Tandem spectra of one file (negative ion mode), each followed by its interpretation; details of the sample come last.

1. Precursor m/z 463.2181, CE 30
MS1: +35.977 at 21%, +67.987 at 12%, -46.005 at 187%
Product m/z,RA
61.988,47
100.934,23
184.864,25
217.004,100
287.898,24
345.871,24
Not annotated. RT 1762 s.

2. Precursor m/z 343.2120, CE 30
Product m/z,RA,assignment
59.014,100,C2H3O2-
59.959,28,
162.182,29,
Composition C18H31O6-; not identified further. (p = 0.91). RT 1762 s.

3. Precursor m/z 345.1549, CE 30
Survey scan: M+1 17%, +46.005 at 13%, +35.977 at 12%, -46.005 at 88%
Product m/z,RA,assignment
59.014,100,C2H3O2-
87.009,31,C3H3O3-
111.024,20,
113.061,23,C6H9O2-
218.757,15,
345.155,23,precursor
Composition C16H25O8-; not identified further. (p = 0.96). RT 1763 s.

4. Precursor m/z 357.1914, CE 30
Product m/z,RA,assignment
59.014,100,C2H3O2-
59.950,34,
87.009,46,C3H3O3-
143.071,57,C7H11O3-
224.915,36,
273.007,33,
308.910,37,
Composition C18H29O7-; not identified further. (p = 0.99). RT 1763 s.

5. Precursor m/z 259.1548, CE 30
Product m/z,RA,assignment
59.014,49,C2H3O2-
87.009,100,C3H3O3- loss of C10H20O2
113.061,23,C6H9O2- loss of C7H14O3
259.156,63,precursor
Composition C13H23O5-; not identified further. (p = 0.99). RT 1763 s.

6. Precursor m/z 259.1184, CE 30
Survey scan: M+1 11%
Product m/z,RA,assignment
59.014,60,C2H3O2-
73.030,23,C3H5O2- loss of C9H14O4
87.009,100,C3H3O3- loss of C9H16O3
185.993,19,
259.119,92,precursor
Composition C12H19O6-; not identified further. (p = 0.99). RT 1763 s.

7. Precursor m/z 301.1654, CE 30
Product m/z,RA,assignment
59.014,100,C2H3O2-
87.009,36,C3H3O3-
87.045,20,C4H7O2-
99.045,21,C5H7O2-
159.173,19,
Composition C15H25O6-; not identified further. (p = 0.99). RT 1764 s.

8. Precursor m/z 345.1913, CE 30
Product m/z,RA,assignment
57.034,27,C3H5O-
59.014,100,C2H3O2-
78.870,20,
87.009,24,C3H3O3-
110.084,19,
296.838,19,
Composition C17H29O7-; not identified further. (p = 0.98). RT 1764 s.

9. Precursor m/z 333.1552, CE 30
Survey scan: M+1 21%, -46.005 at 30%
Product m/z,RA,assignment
57.035,26,C3H5O-
59.014,100,C2H3O2-
61.988,20,
73.029,11,C3H5O2-
87.009,46,C3H3O3-
95.050,20,C6H7O-
97.066,16,C6H9O-
99.045,11,C5H7O2-
113.061,27,C6H9O2-
143.071,14,C7H11O3- loss of C8H14O5
145.051,8,C6H9O4- loss of C9H16O4
259.117,7,
273.133,15,C13H21O6- loss of C2H4O2
333.155,26,precursor
Composition C15H25O8-; not identified further. (p = 0.93). RT 1765 s.

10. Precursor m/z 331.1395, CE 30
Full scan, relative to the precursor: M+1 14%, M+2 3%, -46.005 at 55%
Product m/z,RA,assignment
59.014,100,C2H3O2-
87.009,16,C3H3O3-
97.066,8,C6H9O-
99.045,10,C5H7O2-
156.065,7,
185.961,8,
271.118,18,C13H19O6- loss of C2H4O2
Composition C15H23O8-; not identified further. (p = 0.99). RT 1765 s.

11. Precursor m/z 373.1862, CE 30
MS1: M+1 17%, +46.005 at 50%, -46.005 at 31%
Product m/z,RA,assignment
59.014,100,C2H3O2-
87.009,42,C3H3O3-
95.028,21,
113.061,30,C6H9O2-
122.897,25,
125.009,27,C2H5O6-
Composition C18H29O8-; not identified further. (p = 0.98). RT 1765 s.

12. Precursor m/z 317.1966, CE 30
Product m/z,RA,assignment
57.034,20,C3H5O-
59.014,100,C2H3O2-
87.009,14,C3H3O3-
99.045,30,C5H7O2-
113.061,24,C6H9O2-
141.018,15,
191.983,12,
235.973,33,
257.140,16,
298.235,10,
317.200,20,precursor
Composition C16H29O6-; not identified further. (p = 0.98). RT 1765 s.

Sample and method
Organism: Caenorhabditis elegans
Acquired on: Thermo Orbitrap ID-X Tribrid
Material: whole worms (day 1 adults)
Genotype: wild type
Method: negative mode lipidomics, C18
Time: day 1 adult
Medium: NGM plates with OP50, 51 mM NaCl
Sample: sample source: C.Elegans tissue
Data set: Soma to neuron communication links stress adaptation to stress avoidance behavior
